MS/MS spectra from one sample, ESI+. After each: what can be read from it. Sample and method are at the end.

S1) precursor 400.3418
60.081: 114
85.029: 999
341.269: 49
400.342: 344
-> Ion formula C23H46NO4+; adduct and structure open. Retention 386 s.
Peak formulas, by exact mass: 400.342 precursor; 341.269 C20H37O4+ (loss of C3H9N); 85.029 C4H5O2+; 60.081 C3H10N+

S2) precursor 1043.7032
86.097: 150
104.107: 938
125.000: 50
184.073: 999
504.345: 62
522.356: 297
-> Ion formula C52H105N2O14P2+; adduct and structure open. Retention 387 s.
Peak formulas, by exact mass: 504.345 C26H51NO6P+; 184.073 C5H15NO4P+; 125.000 C2H6O4P+; 104.107 C5H14NO+; 86.097 C5H12N+

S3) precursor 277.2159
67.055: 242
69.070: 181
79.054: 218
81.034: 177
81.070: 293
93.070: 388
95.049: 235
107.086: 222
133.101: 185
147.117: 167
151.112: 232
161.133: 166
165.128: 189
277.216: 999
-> Ion formula C18H29O2+; adduct and structure open. Retention 388 s.
Peak formulas, by exact mass: 277.216 precursor; 165.128 C11H17O+; 161.133 C12H17+; 151.112 C10H15O+; 147.117 C11H15+; 133.101 C10H13+; 107.086 C8H11+; 95.049 C6H7O+; 93.070 C7H9+; 81.070 C6H9+; 81.034 C5H5O+; 79.054 C6H7+; 69.070 C5H9+; 67.055 C5H7+

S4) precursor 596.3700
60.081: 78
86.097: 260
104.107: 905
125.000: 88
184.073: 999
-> lysophosphatidylcholine; LPC 24:6; C32H54NO7P; [M+H]+. Retention 388 s.
Peak formulas, by exact mass: 184.073 C5H15NO4P+; 125.000 C2H6O4P+; 104.107 C5H14NO+; 86.097 C5H12N+; 60.081 C3H10N+

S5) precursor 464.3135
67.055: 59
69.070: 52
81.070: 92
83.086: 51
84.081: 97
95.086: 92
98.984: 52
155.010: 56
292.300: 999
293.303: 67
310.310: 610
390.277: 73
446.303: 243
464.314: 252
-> C23H47NO6P+; most likely C23H46NO6P as [M+H]+. No structure assigned. Retention 388 s.
Peak formulas, by exact mass: 464.314 precursor; 446.303 C23H45NO5P+ (loss of H2O); 390.277 C20H41NO4P+ (loss of C3H6O2); 310.310 C20H40NO+; 292.300 C20H38N+; 155.010 C3H8O5P+; 98.984 H4O4P+; 95.086 C7H11+; 84.081 C5H10N+; 83.086 C6H11+; 81.070 C6H9+; 69.070 C5H9+; 67.055 C5H7+
Ranked candidates for C23H46NO6P [M+H]+: CCCCCC=CCC=CCCCCCCCCNCCOP(=O)(O)OCC(O)CO (in silico): 0.13; none of these: 0.87

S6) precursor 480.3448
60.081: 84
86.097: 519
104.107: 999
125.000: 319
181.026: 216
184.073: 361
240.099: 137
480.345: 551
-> Ion formula C24H51NO6P+; adduct and structure open. Retention 389 s.
Peak formulas, by exact mass: 480.345 precursor; 240.099 C8H19NO5P+; 184.073 C5H15NO4P+; 181.026 C5H10O5P+; 125.000 C2H6O4P+; 104.107 C5H14NO+; 86.097 C5H12N+; 60.081 C3H10N+

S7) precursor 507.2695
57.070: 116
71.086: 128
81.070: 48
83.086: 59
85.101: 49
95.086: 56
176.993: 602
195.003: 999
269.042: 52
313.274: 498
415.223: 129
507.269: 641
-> [M+Na]+ of LPG 16:0, C22H45O9P. Retention 392 s.
Peak formulas, by exact mass: 507.269 precursor; 415.223 C19H37NaO6P+ (loss of C3H8O3); 313.274 C19H37O3+; 195.003 C3H9NaO6P+; 176.993 C3H7NaO5P+; 95.086 C7H11+; 85.101 C6H13+; 83.086 C6H11+; 81.070 C6H9+; 71.086 C5H11+; 57.070 C4H9+

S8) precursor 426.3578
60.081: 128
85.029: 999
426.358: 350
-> Ion formula C25H48NO4+; adduct and structure open. Retention 393 s.
Peak formulas, by exact mass: 426.358 precursor; 85.029 C4H5O2+; 60.081 C3H10N+

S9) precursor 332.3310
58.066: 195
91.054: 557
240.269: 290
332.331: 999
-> [M]+ of C23H42N: Benzyl-dimethyl-tetradecylammonium, CCCCCCCCCCCCCC[N+](C)(C)Cc1ccccc1, or an isomer much like it. Likely class: Benzene and substituted derivatives. Retention 393 s.
Peak formulas, by exact mass: 332.331 precursor; 240.269 C16H34N+ (loss of C7H8); 91.054 C7H7+; 58.066 C3H8N+
Ranked candidates for C23H42N [M]+: Benzyl-dimethyl-tetradecylammonium, CCCCCCCCCCCCCC[N+](C)(C)Cc1ccccc1: 0.96; none of these: 0.04

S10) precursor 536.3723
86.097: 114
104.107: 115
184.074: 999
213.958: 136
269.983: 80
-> LPC 19:1, C27H54NO7P, [M+H]+; lysophosphatidylcholine by its class-specific fragments. Retention 399 s.
Peak formulas, by exact mass: 184.074 C5H15NO4P+; 104.107 C5H14NO+; 86.097 C5H12N+

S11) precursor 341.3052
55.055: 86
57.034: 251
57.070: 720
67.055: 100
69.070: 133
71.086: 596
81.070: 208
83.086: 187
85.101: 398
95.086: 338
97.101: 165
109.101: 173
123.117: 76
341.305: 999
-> Ion formula C21H41O3+; adduct and structure open. May be an in-source fragment. Retention 399 s.
Peak formulas, by exact mass: 341.305 precursor; 123.117 C9H15+; 109.101 C8H13+; 97.101 C7H13+; 95.086 C7H11+; 85.101 C6H13+; 83.086 C6H11+; 81.070 C6H9+; 71.086 C5H11+; 69.070 C5H9+; 67.055 C5H7+; 57.070 C4H9+; 57.034 C3H5O+; 55.055 C4H7+

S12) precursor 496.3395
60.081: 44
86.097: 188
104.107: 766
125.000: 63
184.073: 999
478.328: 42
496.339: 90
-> lysophosphatidylcholine; LPC 16:0; C24H50NO7P; [M+H]+. Branching and the place of the chain on the backbone are not determined. Retention 401 s.
Peak formulas, by exact mass: 496.339 precursor; 478.328 C24H49NO6P+ (loss of H2O); 184.073 C5H15NO4P+; 125.000 C2H6O4P+; 104.107 C5H14NO+; 86.097 C5H12N+; 60.081 C3H10N+

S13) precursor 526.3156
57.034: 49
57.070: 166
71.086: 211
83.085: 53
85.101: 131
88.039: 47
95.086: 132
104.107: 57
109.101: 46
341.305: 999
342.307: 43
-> Ion formula C24H49NO9P+; adduct and structure open. Retention 401 s.
Peak formulas, by exact mass: 341.305 C21H41O3+; 109.101 C8H13+; 104.107 C5H14NO+; 95.086 C7H11+; 88.039 C3H6NO2+; 85.101 C6H13+; 83.085 C6H11+; 71.086 C5H11+; 57.070 C4H9+; 57.034 C3H5O+

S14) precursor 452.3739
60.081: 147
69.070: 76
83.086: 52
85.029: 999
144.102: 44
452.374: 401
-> Ion formula C27H50NO4+; adduct and structure open. Retention 403 s.
Peak formulas, by exact mass: 452.374 precursor; 144.102 C7H14NO2+; 85.029 C4H5O2+; 83.086 C6H11+; 69.070 C5H9+; 60.081 C3H10N+

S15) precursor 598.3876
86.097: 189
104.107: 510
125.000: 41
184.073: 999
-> Lipid: LPC 24:5 (C32H56NO7P, [M+H]+). Retention 403 s.
Peak formulas, by exact mass: 184.073 C5H15NO4P+; 125.000 C2H6O4P+; 104.107 C5H14NO+; 86.097 C5H12N+

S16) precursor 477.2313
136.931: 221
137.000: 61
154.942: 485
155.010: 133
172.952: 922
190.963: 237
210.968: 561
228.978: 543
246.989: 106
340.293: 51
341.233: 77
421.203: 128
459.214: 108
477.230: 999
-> No annotation. Retention 405 s.

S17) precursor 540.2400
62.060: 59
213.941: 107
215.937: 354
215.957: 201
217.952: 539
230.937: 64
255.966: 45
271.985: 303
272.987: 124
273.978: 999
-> No annotation. Retention 406 s.

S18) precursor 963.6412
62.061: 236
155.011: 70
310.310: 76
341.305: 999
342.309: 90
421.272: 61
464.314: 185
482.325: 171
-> Ion formula C46H97N2O14P2+; adduct and structure open. Retention 407 s.
Peak formulas, by exact mass: 482.325 C23H49NO7P+; 464.314 C23H47NO6P+; 341.305 C21H41O3+; 310.310 C20H40NO+; 155.011 C3H8O5P+; 62.061 C2H8NO+

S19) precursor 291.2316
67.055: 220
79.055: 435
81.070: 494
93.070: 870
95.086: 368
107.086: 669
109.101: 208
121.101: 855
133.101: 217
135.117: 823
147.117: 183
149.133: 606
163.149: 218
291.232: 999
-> Ion formula C19H31O2+; adduct and structure open. Likely class: Fatty Acyls. Retention 408 s.
Peak formulas, by exact mass: 291.232 precursor; 163.149 C12H19+; 149.133 C11H17+; 147.117 C11H15+; 135.117 C10H15+; 133.101 C10H13+; 121.101 C9H13+; 109.101 C8H13+; 107.086 C8H11+; 95.086 C7H11+; 93.070 C7H9+; 81.070 C6H9+; 79.055 C6H7+; 67.055 C5H7+

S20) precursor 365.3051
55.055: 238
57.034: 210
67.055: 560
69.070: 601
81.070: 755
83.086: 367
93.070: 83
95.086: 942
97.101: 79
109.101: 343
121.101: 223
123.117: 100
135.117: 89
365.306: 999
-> Tentative composition C23H41O3+. Retention 408 s.
Peak formulas, by exact mass: 365.306 precursor; 135.117 C10H15+; 123.117 C9H15+; 121.101 C9H13+; 109.101 C8H13+; 97.101 C7H13+; 95.086 C7H11+; 93.070 C7H9+; 83.086 C6H11+; 81.070 C6H9+; 69.070 C5H9+; 67.055 C5H7+; 57.034 C3H5O+; 55.055 C4H7+

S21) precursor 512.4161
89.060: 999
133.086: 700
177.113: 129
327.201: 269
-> C26H58NO8+; most likely C26H54O8 as [M+NH4]+. No structure assigned. Retention 409 s.
Peak formulas, by exact mass: 327.201 C14H31O8+; 177.113 C8H17O4+; 133.086 C6H13O3+; 89.060 C4H9O2+
Ranked candidates for C26H54O8 [M+NH4]+: Dodecylheptaglycol, CCCCCCCCCCCCOCCOCCOCCOCCOCCOCCOCCO: 0.30; CCCCCCCCCCC(C)OCCOCCOCCOCCOCCOCCOCCO (in silico): 0.05; none of these: 0.65

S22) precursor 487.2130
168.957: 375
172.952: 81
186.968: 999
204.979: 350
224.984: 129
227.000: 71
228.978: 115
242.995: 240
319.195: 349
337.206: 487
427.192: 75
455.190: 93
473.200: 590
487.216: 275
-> No annotation. Retention 409 s.

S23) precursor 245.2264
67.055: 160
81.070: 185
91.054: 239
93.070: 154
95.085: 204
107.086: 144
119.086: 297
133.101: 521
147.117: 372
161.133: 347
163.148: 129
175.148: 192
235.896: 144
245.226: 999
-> Ion formula C18H29+; adduct and structure open. Retention 410 s.
Peak formulas, by exact mass: 245.226 precursor; 175.148 C13H19+ (loss of C5H10); 163.148 C12H19+ (loss of C6H10); 161.133 C12H17+ (loss of C6H12); 147.117 C11H15+ (loss of C7H14); 133.101 C10H13+; 119.086 C9H11+; 107.086 C8H11+; 95.085 C7H11+; 93.070 C7H9+; 91.054 C7H7+; 81.070 C6H9+; 67.055 C5H7+

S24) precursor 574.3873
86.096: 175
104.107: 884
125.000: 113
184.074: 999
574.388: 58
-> Lipid: LPC 22:3 (C30H56NO7P, [M+H]+). The chain is known only by its carbons and double bonds. Retention 411 s.
Peak formulas, by exact mass: 574.388 precursor; 184.074 C5H15NO4P+; 125.000 C2H6O4P+; 104.107 C5H14NO+; 86.096 C5H12N+

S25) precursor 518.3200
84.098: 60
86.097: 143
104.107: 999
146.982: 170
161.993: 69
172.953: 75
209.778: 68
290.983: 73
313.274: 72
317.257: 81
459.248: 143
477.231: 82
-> Tentative: LPC 16:0 (C24H50NO7P, [M+Na]+). Retention 412 s.
Peak formulas, by exact mass: 459.248 C21H41NaO7P+ (loss of C3H9N); 313.274 C19H37O3+; 146.982 C2H5NaO4P+; 104.107 C5H14NO+; 86.097 C5H12N+

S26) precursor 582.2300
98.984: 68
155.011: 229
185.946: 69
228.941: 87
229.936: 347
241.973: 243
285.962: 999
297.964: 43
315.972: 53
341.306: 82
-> No annotation. Retention 413 s.

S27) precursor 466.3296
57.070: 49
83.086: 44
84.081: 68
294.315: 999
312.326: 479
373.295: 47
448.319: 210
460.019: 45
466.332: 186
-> C23H49NO6P+; most likely C23H48NO6P as [M+H]+. No structure assigned. Likely class: Glycerophospholipids. Retention 413 s.
Peak formulas, by exact mass: 466.332 precursor; 448.319 C23H47NO5P+ (loss of H2O); 312.326 C20H42NO+; 294.315 C20H40N+; 84.081 C5H10N+; 83.086 C6H11+; 57.070 C4H9+

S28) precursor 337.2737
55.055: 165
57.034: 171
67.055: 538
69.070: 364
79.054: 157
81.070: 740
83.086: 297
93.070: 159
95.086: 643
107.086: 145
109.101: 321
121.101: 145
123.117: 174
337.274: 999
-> Ion formula C21H37O3+; adduct and structure open. Retention 415 s.
Peak formulas, by exact mass: 337.274 precursor; 123.117 C9H15+; 121.101 C9H13+; 109.101 C8H13+; 107.086 C8H11+; 95.086 C7H11+; 93.070 C7H9+; 83.086 C6H11+; 81.070 C6H9+; 79.054 C6H7+; 69.070 C5H9+; 67.055 C5H7+; 57.034 C3H5O+; 55.055 C4H7+

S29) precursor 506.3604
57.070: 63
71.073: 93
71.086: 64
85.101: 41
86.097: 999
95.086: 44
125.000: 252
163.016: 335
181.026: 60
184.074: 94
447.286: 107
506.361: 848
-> Ion formula C26H53NO6P+; adduct and structure open. Likely class: Glycerophospholipids. Retention 418 s.
Peak formulas, by exact mass: 506.361 precursor; 447.286 C23H44O6P+ (loss of C3H9N); 184.074 C5H15NO4P+; 181.026 C5H10O5P+; 163.016 C5H8O4P+; 125.000 C2H6O4P+; 95.086 C7H11+; 86.097 C5H12N+; 85.101 C6H13+; 71.086 C5H11+; 57.070 C4H9+

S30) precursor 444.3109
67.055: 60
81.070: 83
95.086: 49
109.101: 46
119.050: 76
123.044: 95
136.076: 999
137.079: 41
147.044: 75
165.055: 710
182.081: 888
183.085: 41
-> [M+H]+ of FA 18:2 amide of tyrosine, C27H41NO4; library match, given at the level the spectrum supports. Double-bond position and branching are not determined. Retention 418 s.
Peak formulas, by exact mass: 182.081 C9H12NO3+; 165.055 C9H9O3+; 147.044 C9H7O2+; 136.076 C8H10NO+; 123.044 C7H7O2+; 119.050 C8H7O+; 109.101 C8H13+; 95.086 C7H11+; 81.070 C6H9+

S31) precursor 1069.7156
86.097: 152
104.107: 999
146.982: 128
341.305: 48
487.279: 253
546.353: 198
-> Ion formula C52H108N2NaO14P2+; adduct and structure open. Retention 419 s.
Peak formulas, by exact mass: 146.982 C2H5NaO4P+; 104.107 C5H14NO+; 86.097 C5H12N+

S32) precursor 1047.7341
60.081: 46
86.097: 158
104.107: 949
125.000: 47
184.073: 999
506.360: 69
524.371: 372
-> Ion formula C52H109N2O14P2+; adduct and structure open. Retention 419 s.
Peak formulas, by exact mass: 506.360 C26H53NO6P+; 184.073 C5H15NO4P+; 125.000 C2H6O4P+; 104.107 C5H14NO+; 86.097 C5H12N+; 60.081 C3H10N+

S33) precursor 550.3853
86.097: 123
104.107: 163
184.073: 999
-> [M+H]+ of LPC 20:1, C28H56NO7P (rule-based lipid annotation). Double-bond position and branching are not determined. Retention 421 s.
Peak formulas, by exact mass: 184.073 C5H15NO4P+; 104.107 C5H14NO+; 86.097 C5H12N+

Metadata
Source: Mus musculus
MS platform: Q Exactive
Method: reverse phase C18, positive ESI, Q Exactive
Material: pancreas
Extract: methanol-water (1:1)
Project: ABX 3D Mouse Plates 1-16
Repository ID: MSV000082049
